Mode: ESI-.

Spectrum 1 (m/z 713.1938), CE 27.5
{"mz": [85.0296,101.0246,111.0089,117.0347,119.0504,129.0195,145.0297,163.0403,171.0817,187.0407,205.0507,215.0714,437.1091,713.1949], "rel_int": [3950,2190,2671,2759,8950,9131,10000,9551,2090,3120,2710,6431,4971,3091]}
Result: Ion C31H37O19-, likely [M-H]- of C31H38O19; structure open. (p = 0.96).
Peak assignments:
  m/z 85.0296 C4H5O2-
  m/z 101.0246 C4H5O3-
  m/z 111.0089 C5H3O3-
  m/z 117.0347 C8H5O-
  m/z 119.0504 C8H7O-
  m/z 129.0195 C5H5O4-
  m/z 145.0297 C9H5O2-
  m/z 163.0403 C9H7O3-
  m/z 171.0817 C12H11O-
  m/z 187.0407 C11H7O3-
  m/z 205.0507 C11H9O4-
  m/z 215.0714 C13H11O3-
  m/z 437.1091 C20H21O11-
  m/z 713.1949 C31H37O19- precursor

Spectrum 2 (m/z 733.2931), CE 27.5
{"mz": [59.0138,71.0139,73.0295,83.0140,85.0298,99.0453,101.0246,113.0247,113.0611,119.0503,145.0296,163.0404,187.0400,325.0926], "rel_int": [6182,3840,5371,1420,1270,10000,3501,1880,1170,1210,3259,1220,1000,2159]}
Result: Tentative composition C33H49O18-. (p = 0.84).
Peak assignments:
  m/z 59.0138 C2H3O2-
  m/z 71.0139 C3H3O2-
  m/z 73.0295 C3H5O2-
  m/z 83.0140 C4H3O2-
  m/z 85.0298 C4H5O2-
  m/z 99.0453 C5H7O2-
  m/z 101.0246 C4H5O3-
  m/z 113.0247 C5H5O3-
  m/z 113.0611 C6H9O2-
  m/z 119.0503 C8H7O-
  m/z 145.0296 C9H5O2-
  m/z 163.0404 C9H7O3-
  m/z 187.0400 C11H7O3-

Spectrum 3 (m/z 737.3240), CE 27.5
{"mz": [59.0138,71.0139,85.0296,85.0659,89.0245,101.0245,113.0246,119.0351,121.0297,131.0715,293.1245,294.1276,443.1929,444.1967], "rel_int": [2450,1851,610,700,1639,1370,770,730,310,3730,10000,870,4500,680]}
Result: The ion is best explained as C33H53O18-.
Peak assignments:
  m/z 59.0138 C2H3O2-
  m/z 71.0139 C3H3O2-
  m/z 85.0296 C4H5O2-
  m/z 85.0659 C5H9O-
  m/z 89.0245 C3H5O3-
  m/z 101.0245 C4H5O3-
  m/z 113.0246 C5H5O3-
  m/z 119.0351 C4H7O4-
  m/z 131.0715 C6H11O3-
  m/z 293.1245 C12H21O8-
  m/z 443.1929 C21H31O10-

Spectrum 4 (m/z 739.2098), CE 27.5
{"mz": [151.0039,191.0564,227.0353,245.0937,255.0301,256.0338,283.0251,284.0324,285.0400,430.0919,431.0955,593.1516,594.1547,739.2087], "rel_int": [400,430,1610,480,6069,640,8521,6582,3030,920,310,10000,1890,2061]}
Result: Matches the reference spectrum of Kaempferol-3-Glucoside-2''-Rhamnoside-7-Rhamnoside. Formula C33H40O19, ion [M-H]-, structure CC1OC(Oc2cc(O)c3c(=O)c(OC4OC(CO)C(O)C(O)C4OC4OC(C)C(O)C(O)C4O)c(-c4ccc(O)cc4)oc3c2)C(O)C(O)C1O. The isomer Kaempferol-3-O-robinoside-7-O-rhamnoside (CC1OC(OCC2OC(Oc3c(-c4ccc(O)cc4)oc4cc(OC5OC(C)C(O)C(O)C5O)cc(O)c4c3=O)C(O)C(O)C2O)C(O)C(O)C1O) fits about as well. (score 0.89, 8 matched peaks).
Peak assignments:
  m/z 284.0324 C15H8O6-•
  m/z 593.1516 C27H29O15- loss of C6H10O4
  m/z 739.2087 C33H39O19- precursor

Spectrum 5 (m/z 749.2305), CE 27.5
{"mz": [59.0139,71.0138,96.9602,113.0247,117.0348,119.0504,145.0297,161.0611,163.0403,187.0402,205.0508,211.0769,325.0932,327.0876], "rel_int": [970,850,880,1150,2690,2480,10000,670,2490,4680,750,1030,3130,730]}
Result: Ion C35H41O18-, likely [M-H]- of C35H42O18; structure open. (p = 0.83).
Peak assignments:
  m/z 59.0139 C2H3O2-
  m/z 71.0138 C3H3O2-
  m/z 113.0247 C5H5O3-
  m/z 117.0348 C8H5O-
  m/z 119.0504 C8H7O-
  m/z 145.0297 C9H5O2-
  m/z 161.0611 C10H9O2-
  m/z 163.0403 C9H7O3-
  m/z 187.0402 C11H7O3-
  m/z 205.0508 C11H9O4-
  m/z 211.0769 C14H11O2-
  m/z 325.0932 C15H17O8-
  m/z 327.0876 C18H15O6-

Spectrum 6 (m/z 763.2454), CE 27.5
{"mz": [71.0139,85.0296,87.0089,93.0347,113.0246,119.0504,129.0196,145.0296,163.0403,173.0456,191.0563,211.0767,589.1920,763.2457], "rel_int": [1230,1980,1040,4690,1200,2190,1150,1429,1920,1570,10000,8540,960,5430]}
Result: Ion C36H43O18-, likely [M-H]- of C36H44O18; structure open. (p = 0.94).
Peak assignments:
  m/z 71.0139 C3H3O2-
  m/z 85.0296 C4H5O2-
  m/z 87.0089 C3H3O3-
  m/z 93.0347 C6H5O-
  m/z 113.0246 C5H5O3-
  m/z 119.0504 C8H7O-
  m/z 129.0196 C5H5O4-
  m/z 145.0296 C9H5O2-
  m/z 163.0403 C9H7O3-
  m/z 173.0456 C7H9O5-
  m/z 191.0563 C7H11O6-
  m/z 211.0767 C14H11O2-
  m/z 763.2457 C36H43O18- precursor

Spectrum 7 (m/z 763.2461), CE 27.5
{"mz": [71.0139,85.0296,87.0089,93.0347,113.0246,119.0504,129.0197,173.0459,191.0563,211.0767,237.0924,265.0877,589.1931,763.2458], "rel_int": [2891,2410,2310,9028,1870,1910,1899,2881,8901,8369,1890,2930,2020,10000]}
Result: Ion C36H43O18-, likely [M-H]- of C36H44O18; structure open. (p = 0.94).
Peak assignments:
  m/z 71.0139 C3H3O2-
  m/z 85.0296 C4H5O2-
  m/z 87.0089 C3H3O3-
  m/z 93.0347 C6H5O-
  m/z 113.0246 C5H5O3-
  m/z 119.0504 C8H7O-
  m/z 129.0197 C5H5O4-
  m/z 173.0459 C7H9O5-
  m/z 191.0563 C7H11O6-
  m/z 211.0767 C14H11O2-
  m/z 237.0924 C16H13O2-
  m/z 265.0877 C17H13O3-
  m/z 589.1931 C29H33O13- loss of C7H10O5
  m/z 763.2458 C36H43O18- precursor

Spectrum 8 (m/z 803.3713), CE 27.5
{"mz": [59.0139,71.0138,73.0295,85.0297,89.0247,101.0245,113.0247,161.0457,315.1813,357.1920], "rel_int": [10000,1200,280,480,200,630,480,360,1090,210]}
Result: Ion formula C38H59O18-; adduct and structure open. (p = 0.99).
Peak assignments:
  m/z 59.0139 C2H3O2-
  m/z 71.0138 C3H3O2-
  m/z 85.0297 C4H5O2-
  m/z 101.0245 C4H5O3-
  m/z 113.0247 C5H5O3-
  m/z 315.1813 C16H27O6-

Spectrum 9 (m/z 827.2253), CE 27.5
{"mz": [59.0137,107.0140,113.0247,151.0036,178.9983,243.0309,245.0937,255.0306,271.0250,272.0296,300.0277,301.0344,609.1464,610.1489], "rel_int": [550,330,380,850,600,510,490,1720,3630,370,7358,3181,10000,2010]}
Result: Ion formula C36H43O22-; adduct and structure open. (p = 0.93).
Peak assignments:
  m/z 59.0137 C2H3O2-
  m/z 243.0309 C13H7O5-
  m/z 300.0277 C15H8O7-•
  m/z 609.1464 C27H29O16-

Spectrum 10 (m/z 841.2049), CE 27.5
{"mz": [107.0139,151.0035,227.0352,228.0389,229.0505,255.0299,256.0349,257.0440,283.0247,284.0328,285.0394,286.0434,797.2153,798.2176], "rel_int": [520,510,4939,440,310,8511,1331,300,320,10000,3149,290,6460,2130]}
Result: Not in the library, but it fragments like Luteolin 7-O-(6''-malonylglucoside) (O=C(O)CC(=O)OCC1OC(Oc2cc(O)c3c(=O)cc(-c4ccc(O)c(O)c4)oc3c2)C(O)C(O)C1O) offset by +308.1107 = +C12H20O9. Formula C36H42O23, [M-H]-. The scaffold is a hypothesis. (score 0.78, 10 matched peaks).
Peak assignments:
  m/z 227.0352 C13H7O4-
  m/z 229.0505 C13H9O4-
  m/z 284.0328 C15H8O6-•
  m/z 797.2153 C35H41O21- loss of CO2

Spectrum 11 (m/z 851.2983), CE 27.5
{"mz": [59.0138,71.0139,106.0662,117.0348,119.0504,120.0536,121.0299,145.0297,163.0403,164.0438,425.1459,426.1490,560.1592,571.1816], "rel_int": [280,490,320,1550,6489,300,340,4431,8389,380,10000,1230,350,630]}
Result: Ion formula C40H51O20-; adduct and structure open. (p = 0.98).
Peak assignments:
  m/z 71.0139 C3H3O2-
  m/z 117.0348 C8H5O-
  m/z 119.0504 C8H7O-
  m/z 145.0297 C9H5O2-
  m/z 163.0403 C9H7O3-
  m/z 425.1459 C20H25O10-
  m/z 571.1816 C29H31O12-

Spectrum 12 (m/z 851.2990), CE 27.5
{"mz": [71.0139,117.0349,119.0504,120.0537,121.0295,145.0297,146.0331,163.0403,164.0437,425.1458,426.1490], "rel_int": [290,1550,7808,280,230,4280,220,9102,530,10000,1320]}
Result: Ion formula C40H51O20-; adduct and structure open. (p = 0.98).
Peak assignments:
  m/z 117.0349 C8H5O-
  m/z 119.0504 C8H7O-
  m/z 145.0297 C9H5O2-
  m/z 163.0403 C9H7O3-
  m/z 425.1458 C20H25O10-

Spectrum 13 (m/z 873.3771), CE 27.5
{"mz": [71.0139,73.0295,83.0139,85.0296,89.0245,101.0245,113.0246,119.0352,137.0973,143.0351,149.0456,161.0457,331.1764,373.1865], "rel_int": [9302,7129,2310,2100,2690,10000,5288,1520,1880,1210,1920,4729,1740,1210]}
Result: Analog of Thevetin A (COC1C(O)C(OC2CCC3(C=O)C(CCC4C3CCC3(C)C(C5=CC(=O)OC5)CCC43O)C2)OC(C)C1OC1OC(COC2OC(CO)C(O)C(O)C2O)C(O)C(O)C1O); mass difference +1.9793, +O -CH2. That gives C41H62O20 ([M-H]-). The formula is firmer than the structure.
Peak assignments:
  m/z 71.0139 C3H3O2-
  m/z 73.0295 C3H5O2-
  m/z 83.0139 C4H3O2-
  m/z 85.0296 C4H5O2-
  m/z 89.0245 C3H5O3-
  m/z 101.0245 C4H5O3-
  m/z 113.0246 C5H5O3-
  m/z 119.0352 C4H7O4-
  m/z 143.0351 C6H7O4-
  m/z 161.0457 C6H9O5-

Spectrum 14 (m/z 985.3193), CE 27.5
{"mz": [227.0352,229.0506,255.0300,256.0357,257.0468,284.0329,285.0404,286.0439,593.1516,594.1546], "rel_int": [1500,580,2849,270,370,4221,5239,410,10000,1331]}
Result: Ion C44H57O25-, likely [M-H]- of C44H58O25; structure open. Class: Flavonoids. (p = 0.92).
Peak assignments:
  m/z 227.0352 C13H7O4-
  m/z 229.0506 C13H9O4-
  m/z 284.0329 C15H8O6-•
  m/z 285.0404 C15H9O6-
  m/z 593.1516 C27H29O15-

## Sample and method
Species named by the depositors: Lygodium japonicum
Mass spectrometer: Q Exactive
Project: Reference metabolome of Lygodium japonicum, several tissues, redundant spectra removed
